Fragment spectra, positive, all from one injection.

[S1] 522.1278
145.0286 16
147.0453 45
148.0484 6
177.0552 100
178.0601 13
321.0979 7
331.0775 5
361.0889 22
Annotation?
Not annotated. Elutes at 4.7 min.

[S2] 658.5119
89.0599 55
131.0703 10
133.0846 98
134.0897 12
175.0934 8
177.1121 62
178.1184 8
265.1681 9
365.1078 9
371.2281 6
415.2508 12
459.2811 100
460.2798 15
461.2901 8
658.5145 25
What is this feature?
Likely formula C33H68O11 ([M+NH4]+, ion C33H72NO11+). Confidence 0.90. Elutes at 8.1 min.
Assigned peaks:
  89.0599 C4H9O2+
  131.0703 C6H11O3+
  177.1121 C8H17O4+
  371.2281 C16H35O9+
  459.2811 C20H43O11+ loss of C13H29N
  658.5145 C33H72NO11+ precursor
Ranked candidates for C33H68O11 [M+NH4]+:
  CCCCCCCCCCCC(C)OCCOCCOCCOCCOCCOCCOCCOCCOCCOCCO 0.13
  C13-Alcohol-10-ethoxylate, CCCCCCCCCCCCCOCCOCCOCCOCCOCCOCCOCCOCCOCCOCCO 0.11
  not listed 0.76

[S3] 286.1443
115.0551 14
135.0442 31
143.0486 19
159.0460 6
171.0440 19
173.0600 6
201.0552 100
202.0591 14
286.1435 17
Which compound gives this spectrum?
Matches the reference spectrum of Piperine. Formula C17H19NO3, ion [M+H]+, structure O=C(C=CC=Cc1ccc2c(c1)OCO2)N1CCCCC1. Elutes at 6.0 min.
Assigned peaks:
  115.0551 C9H7+ loss of C8H13NO3
  135.0442 C8H7O2+ loss of C9H13NO
  143.0486 C10H7O+ loss of C7H13NO2
  171.0440 C11H7O2+ loss of C6H13NO
  173.0600 C11H9O2+ loss of C6H11NO
  201.0552 C12H9O3+ loss of C5H11N
  286.1435 C17H20NO3+ precursor

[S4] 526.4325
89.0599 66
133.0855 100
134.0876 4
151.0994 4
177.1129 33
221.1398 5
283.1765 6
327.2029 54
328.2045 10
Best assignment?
Likely formula C27H56O8 ([M+NH4]+, ion C27H60NO8+). Confidence 0.98. Elutes at 8.1 min.
Assigned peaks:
  283.1765 C12H27O7+
  327.2029 C14H31O8+ loss of C13H29N
Ranked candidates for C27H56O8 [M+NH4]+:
  CCCCCCCCCCCCCOCCOCCOCCOCCOCCOCCOCCO 0.19
  CCCCCCCCCCCC(C)OCCOCCOCCOCCOCCOCCOCCO (in silico) 0.10
  not listed 0.71

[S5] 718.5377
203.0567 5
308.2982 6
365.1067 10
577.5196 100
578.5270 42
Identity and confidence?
Level 3: PE 34:1 | C39H76NO8P | [M+H]+. Elutes at 8.7 min.
Assigned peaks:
  577.5196 C37H69O4+ loss of C2H8NO4P
  578.5270 C33H73NO4P+ loss of C6H4O4

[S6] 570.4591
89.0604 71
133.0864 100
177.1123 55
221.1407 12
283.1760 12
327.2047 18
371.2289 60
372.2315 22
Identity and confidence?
Likely formula C29H60O9 ([M+NH4]+, ion C29H64NO9+). Confidence 0.95. Elutes at 8.1 min.
Assigned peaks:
  89.0604 C4H9O2+
  133.0864 C6H13O3+
  177.1123 C8H17O4+
  221.1407 C13H19NO2+•
  283.1760 C12H27O7+
  371.2289 C16H35O9+ loss of C13H29N
Ranked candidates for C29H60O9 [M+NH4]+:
  CCCCCCCCCCCC(C)OCCOCCOCCOCCOCCOCCOCCOCCO 0.26
  CCCCCCCCCCCCCOCCOCCOCCOCCOCCOCCOCCOCCO 0.14
  CCCCCCCCCCC(CC)OCCOCCOCCOCCOCCOCCOCCOCCO (in silico) 0.04
  CCCCCCC(CCCCCC)OCCOCCOCCOCCOCCOCCOCCOCCO (in silico) 0.03
  not listed 0.53

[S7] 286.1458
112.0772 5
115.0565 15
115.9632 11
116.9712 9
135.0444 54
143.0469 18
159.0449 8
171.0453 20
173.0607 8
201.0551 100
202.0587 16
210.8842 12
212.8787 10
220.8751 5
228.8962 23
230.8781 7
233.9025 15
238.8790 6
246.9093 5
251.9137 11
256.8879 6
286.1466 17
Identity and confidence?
The ion is C17H20NO3+. Likely class: Benzodioxoles. Confidence 1.00. Elutes at 11.1 min.
Assigned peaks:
  135.0444 C8H7O2+ loss of C9H13NO
  159.0449 C10H7O2+ loss of C7H13NO
  173.0607 C11H9O2+ loss of C6H11NO
  201.0551 C12H9O3+ loss of C5H11N
  286.1466 C17H20NO3+ precursor

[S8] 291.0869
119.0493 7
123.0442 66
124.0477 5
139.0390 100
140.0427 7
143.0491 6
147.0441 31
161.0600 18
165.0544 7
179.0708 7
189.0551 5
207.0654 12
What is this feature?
epicatechin, C15H14O6, [M+H]+, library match (level 2). SMILES C1c2c(O)cc(O)cc2OC(c2ccc(O)c(O)c2)C1O Alternative with the same formula: 3`,4,4`,5,7-Pentahydroxyflavan (Oc1cc(O)c2c(c1)OC(c1ccc(O)c(O)c1)CC2O). Elutes at 3.1 min.
Assigned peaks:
  119.0493 C8H7O+ loss of C7H8O5
  123.0442 C7H7O2+ loss of C8H8O4
  139.0390 C7H7O3+ loss of C8H8O3
  143.0491 C10H7O+ loss of C5H8O5
  147.0441 C9H7O2+ loss of C6H8O4
  161.0600 C10H9O2+ loss of C5H6O4
  165.0544 C9H9O3+ loss of C6H6O3
  179.0708 C10H11O3+ loss of C5H4O3
  189.0551 C11H9O3+ loss of C4H6O3
  207.0654 C11H11O4+ loss of C4H4O2

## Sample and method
Source given for the study: food metagenome
Instrument: maXis
Material: Apple_raw
Extract: ethanol-water (19:1)
Setting: solid material, frozen
Food category: food_source_plant
Method: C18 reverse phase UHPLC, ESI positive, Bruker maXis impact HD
Title: GFOP - Food - Beverage - Data set 1
Keywords: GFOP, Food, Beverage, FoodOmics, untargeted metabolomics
